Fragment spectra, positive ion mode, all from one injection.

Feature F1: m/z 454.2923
55.0549	2
57.0344	4	C3H5O+
57.0707	23	C4H9+
62.0608	25	C2H8NO+
67.0550	4	C5H7+
69.0706	3
71.0863	17	C5H11+
81.0704	6	C6H9+
83.0861	4	C6H11+
85.1017	9	C6H13+
89.0600	1
95.0860	8	C7H11+
97.1015	2
98.9845	8	H4O4P+
109.1014	3
123.1169	1
124.0157	2
142.0263	1
155.0102	6	C3H8O5P+
173.0211	1
198.0529	2
216.0632	2
239.2368	2
282.2791	13	C18H36NO+
313.2733	100	C19H37O3+
314.2770	2
393.2393	5	C19H38O6P+ (loss of C2H7NO)
436.2810	2
454.2866	1
Interpretation: LPE 16:0, C21H44NO7P, [M+H]+; lysophosphatidylethanolamine by its class-specific fragments. CE 27.5.

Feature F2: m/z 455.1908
69.0342	28	C4H5O+
70.0657	8
71.0497	10	C4H7O+
79.0547	8	C6H7+
81.0340	25	C5H5O+
85.0290	29	C4H5O2+
87.0083	16	C3H3O3+
91.0546	11	C7H7+
95.0496	9	C6H7O+
95.0858	9	C7H11+
97.0288	31	C5H5O2+
99.0447	11	C5H7O2+
105.0701	20	C8H9+
107.0859	17	C8H11+
109.0288	41	C6H5O2+
109.0651	79	C7H9O+
119.0857	23	C9H11+
121.1014	13	C9H13+
123.0804	44	C8H11O+
127.0390	100	C6H7O3+
131.0859	15	C10H11+
135.0802	7	C9H11O+
145.0494	9	C6H9O4+
145.1010	10	C11H13+
147.0800	12	C10H11O+
147.1168	16	C11H15+
149.0962	20	C10H13O+
151.0752	17	C9H11O2+
156.0931	8
159.1168	9	C12H15+
163.1112	16	C11H15O+
171.1169	12	C13H15+
189.1274	45	C13H17O+
191.1423	9	C13H19O+
207.1375	46	C13H19O2+
231.0508	10	C9H11O7+
Interpretation: Composition C22H31O10+; not identified further. CE 27.5.

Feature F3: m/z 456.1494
57.0341	2
61.0291	2
69.0341	5	C4H5O+
69.0707	2
70.0658	10
71.0497	2
72.0814	3
79.0549	2
81.0340	4
84.0447	2
84.0814	2
85.0290	15	C4H5O2+
86.0969	7
91.0545	2
97.0288	5	C5H5O2+
99.0444	1
105.0697	2
109.0285	2
119.0492	3
127.0391	5	C6H7O3+
129.0699	4
129.1023	2
145.0494	4
145.0854	9	C7H13O3+
147.0799	2
157.0648	5	C11H9O+
175.0751	2
185.0595	3
189.0544	2
203.0697	2
213.0541	7	C13H9O3+
231.0651	3
241.0496	2
259.0599	50	C14H11O5+
277.0703	100	C14H13O6+
278.0742	2
Interpretation: Ion C20H26NO11+, likely [M+NH4]+ of C20H22O11; structure open. CE 27.5.

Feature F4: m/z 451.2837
67.0548	15	C5H7+
79.0548	15	C6H7+
81.0704	29	C6H9+
91.0546	27	C7H7+
93.0702	31	C7H9+
95.0495	15	C6H7O+
95.0860	15	C7H11+
105.0700	39	C8H9+
107.0856	26	C8H11+
109.0650	100	C7H9O+
119.0856	25	C9H11+
123.0804	21	C8H11O+
131.0854	21	C10H11+
133.1009	20	C10H13+
135.0803	18	C9H11O+
137.0595	14	C8H9O2+
137.0957	14	C9H13O+
143.0855	18	C11H11+
145.1009	24	C11H13+
147.0804	13	C10H11O+
151.0752	14	C9H11O2+
157.1010	29	C12H13+
161.0961	14	C11H13O+
163.1113	19	C11H15O+
171.1166	15	C13H15+
175.1116	15	C12H15O+
183.1166	18	C14H15+
193.0855	15	C11H13O3+
197.1319	15	C15H17+
207.1378	13	C13H19O2+
215.1427	32	C15H19O+
231.1378	20	C15H19O2+
237.1469	16
249.1478	23	C15H21O3+
301.1801	17	C19H25O3+
451.2817	46	C29H39O4+ precursor
Interpretation: Best ion formula, uncertain: C29H39O4+. CE 27.5.

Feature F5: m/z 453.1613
55.0185	3
55.0550	8	C4H7+
69.0342	8	C4H5O+
70.0658	4	C4H8N+
71.0498	3
81.0342	9	C5H5O+
83.0863	5	C6H11+
85.0290	4
86.0969	6	C5H12N+
91.0549	3
99.0445	8	C5H7O2+
100.1125	25	C6H14N+
123.0443	3
137.0600	3
145.0764	8	C9H9N2+
147.0917	19	C9H11N2+
154.1233	3
159.0918	11	C10H11N2+
182.1534	8	C11H20NO+
185.1082	5	C12H13N2+
191.0815	75	C10H11N2O2+
199.1230	4
209.1651	6	C12H21N2O+
210.1492	6	C12H20NO2+
216.0762	7	C11H10N3O2+
245.1282	5	C14H17N2O2+
263.1381	5
289.1178	4
303.0867	5	C16H15O6+
305.1489	5	C16H21N2O4+
307.1290	16	C15H19N2O5+
349.1397	15	C17H21N2O6+
392.1444	6	C18H22N3O7+ (loss of CH3NO2)
393.1280	10
436.1350	100	C19H22N3O9+ (loss of NH3)
437.1382	6
Interpretation: Level 4: C19H24N4O9 | [M+H]+. CE 27.5.

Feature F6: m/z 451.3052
55.0551	6	C4H7+
67.0550	11	C5H7+
69.0706	10	C5H9+
70.0125	3
70.0166	2
79.0549	2
81.0705	16	C6H9+
83.0861	10	C6H11+
85.0653	1
89.0391	7	C7H5+
91.0548	3
93.0705	4
95.0860	19	C7H11+
97.1016	4	C7H13+
105.0701	2
107.0859	3
109.0648	1
109.1015	11	C8H13+
111.1172	3
117.0337	20	C8H5O+
123.1171	5	C9H15+
133.1015	2
135.0441	3
137.1327	1
143.0868	1
145.0283	48	C9H5O2+
145.1011	2
149.0233	4	C8H5O3+
149.0595	9	C9H9O2+
163.0395	3
177.0545	100	C10H9O3+
186.0549	2
193.0498	4
195.0651	16	C10H11O4+
257.2465	1
285.2986	2
Interpretation: Composition C26H43O6+; not identified further. CE 27.5.

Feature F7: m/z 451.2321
55.0550	16	C4H7+
67.0550	27	C5H7+
69.0342	32	C4H5O+
69.0706	28	C5H9+
79.0548	23	C6H7+
81.0340	28	C5H5O+
81.0705	48	C6H9+
85.0290	42	C4H5O2+
87.0082	17	C3H3O3+
91.0548	31	C7H7+
93.0703	41	C7H9+
95.0496	12	C6H7O+
95.0859	38	C7H11+
97.0289	20	C5H5O2+
105.0702	56	C8H9+
107.0858	39	C8H11+
109.0289	13	C6H5O2+
109.1015	34	C8H13+
119.0857	99	C9H11+
121.1013	27	C9H13+
127.0388	20	C6H7O3+
131.0855	19	C10H11+
133.1012	27	C10H13+
135.1170	15	C10H15+
145.1010	27	C11H13+
147.1168	100	C11H15+
157.1013	13	C12H13+
159.1166	25	C12H15+
161.1326	16	C12H17+
163.0393	28	C9H7O3+
171.1165	12	C13H15+
201.1640	15	C15H21+
203.1791	20	C15H23+
259.0966	24	C15H15O4+
329.2128	13
451.2281	18	C24H35O8+ precursor
Interpretation: Composition C24H35O8+; not identified further. Likely class: Prenol lipids. CE 27.5.

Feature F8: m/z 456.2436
53.0393	2
55.0187	2
55.0550	2
57.0342	2
57.0707	17	C4H9+
59.0499	100	C3H7O+
67.0546	2
69.0342	9	C4H5O+
69.0704	2
70.0658	2
71.0497	2
73.0291	1
81.0341	9	C5H5O+
81.0706	2
83.0496	1
85.0290	21	C4H5O2+
86.0968	2
87.0083	8	C3H3O3+
91.0548	2
95.0496	1
97.0287	8	C5H5O2+
99.0442	4	C5H7O2+
105.0184	7	C3H5O4+
105.0701	2
109.0290	6	C6H5O2+
109.0650	2
109.1012	2
115.1120	29	C7H15O+
117.0908	2
119.0855	2
127.0390	9	C6H7O3+
145.0495	4	C6H9O4+
159.0287	4
164.1074	3
173.1538	6	C10H21O2+
191.1640	46	C10H23O3+
Interpretation: Ion C19H38NO11+, likely [M+NH4]+ of C19H34O11; structure open. Likely class: Fatty Acyls. CE 27.5.

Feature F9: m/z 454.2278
55.0550	2
56.9655	2
59.0500	2
69.0342	2
69.0705	4
70.0658	8
71.0498	17	C4H7O+
72.0813	2
73.0654	4	C4H9O+
79.0548	6	C6H7+
81.0341	2
81.0704	22	C6H9+
84.0814	4
85.0289	5	C4H5O2+
86.0968	4
91.0545	2
93.0703	16	C7H9+
95.0860	3
97.0287	2
105.0184	3
107.0860	12	C8H11+
109.0286	2
109.1015	3
110.0713	2
123.0440	7	C7H7O2+
127.0388	6	C6H7O3+
129.1024	2
135.0440	2
135.1168	25	C10H15+
137.0234	3
138.0263	2
139.0389	5	C7H7O3+
153.1272	100	C10H17O+
154.1312	2
163.0387	3
197.0122	3
Interpretation: Ion C19H36NO11+, likely [M+NH4]+ of C19H32O11; structure open. CE 27.5.

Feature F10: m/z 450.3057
55.0550	8	C4H7+
57.0342	6	C3H5O+
61.0291	8	C2H5O2+
67.0550	20	C5H7+
69.0342	19	C4H5O+
69.0705	8	C5H9+
79.0548	8	C6H7+
81.0341	6	C5H5O+
81.0704	24	C6H9+
83.0861	7	C6H11+
85.0290	100	C4H5O2+
91.0394	5	C3H7O3+
91.0546	6	C7H7+
93.0704	9	C7H9+
95.0860	30	C7H11+
97.0288	27	C5H5O2+
97.1014	5	C7H13+
105.0701	5	C8H9+
109.0286	6	C6H5O2+
109.1016	15	C8H13+
111.1171	5	C8H15+
121.1012	9	C9H13+
123.1167	8	C9H15+
127.0391	21	C6H7O3+
135.0438	5	C8H7O2+
135.1168	8	C10H15+
137.1323	6	C10H17+
145.0285	11	C9H5O2+
145.0493	28	C6H9O4+
149.0228	7	C8H5O3+
163.0388	25	C9H7O3+
177.0548	13	C10H9O3+
181.0493	8	C9H9O4+
193.0496	9	C10H9O4+
207.2103	9	C15H27+
225.2210	27	C15H29O+
Interpretation: Ion C22H44NO8+, likely [M+NH4]+ of C22H40O8; structure open. CE 27.5.

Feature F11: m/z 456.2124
69.0707	10	C5H9+
84.0809	2
86.0970	49	C5H12N+
96.0808	2
107.0490	3
118.0648	3
119.0495	2
119.0732	19	C8H9N+•
122.0598	2
134.0599	12	C8H8NO+
135.0678	30	C8H9NO+•
146.0600	5	C9H8NO+
150.0549	4	C8H8NO2+
225.0900	3
235.0762	4	C16H11O2+
237.0911	5	C16H13O2+
239.0697	4
240.1013	2
241.0852	2
252.1012	10	C16H14NO2+
254.1176	10	C16H16NO2+
256.0965	3
269.1282	30	C16H17N2O2+
270.1118	23	C16H16NO3+
280.0968	2
298.1068	9	C17H16NO4+
315.1335	100	C17H19N2O4+
316.1369	3
337.1890	4
338.1744	8	C21H24NO3+
383.1960	17	C22H27N2O4+ (loss of C2H3NO2)
411.1912	43	C23H27N2O5+ (loss of CH3NO)
412.1956	3
428.2179	26	C23H30N3O5+ (loss of CO)
439.1862	5	C24H27N2O6+ (loss of NH3)
456.2129	33	C24H30N3O6+ precursor
Interpretation: Ion C24H30N3O6+, likely [M+H]+ of C24H29N3O6; structure open. Likely class: Carboxylic acids and derivatives. CE 27.5.
Candidates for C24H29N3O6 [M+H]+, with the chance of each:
- Renieramide, CC(C)CC1NC(=O)C(N)Cc2ccc(O)c(c2)Oc2ccc(cc2)CC(C(=O)O)NC1=O: 53%
- none of these: 47%

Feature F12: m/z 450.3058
55.0551	5	C4H7+
57.0343	8	C3H5O+
57.0706	4
61.0293	10	C2H5O2+
67.0550	16	C5H7+
69.0342	19	C4H5O+
69.0706	6	C5H9+
70.0536	6
70.0578	3
71.0499	3
73.0292	4	C3H5O2+
79.0548	4	C6H7+
81.0344	10	C5H5O+
81.0706	17	C6H9+
83.0860	7	C6H11+
85.0290	100	C4H5O2+
91.0394	7	C3H7O3+
95.0861	27	C7H11+
97.0289	31	C5H5O2+
97.1016	6	C7H13+
99.0444	4	C5H7O2+
109.0287	7	C6H5O2+
109.1014	17	C8H13+
111.1170	5	C8H15+
123.1169	7	C9H15+
125.1326	4
127.0390	21	C6H7O3+
137.1324	5	C10H17+
145.0494	30	C6H9O4+
149.0232	6	C8H5O3+
163.0393	9	C9H7O3+
163.0602	4
193.0495	11	C10H9O4+
207.2118	9	C15H27+
225.2211	28	C15H29O+
284.2937	5
Interpretation: Ion C22H44NO8+, likely [M+NH4]+ of C22H40O8; structure open. CE 27.5.

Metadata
Source given for the study: Cyperus rotundus
Instrument: Q Exactive
Data set: Reference metabolome of Cyperus rotundus, several tissues, redundant spectra removed
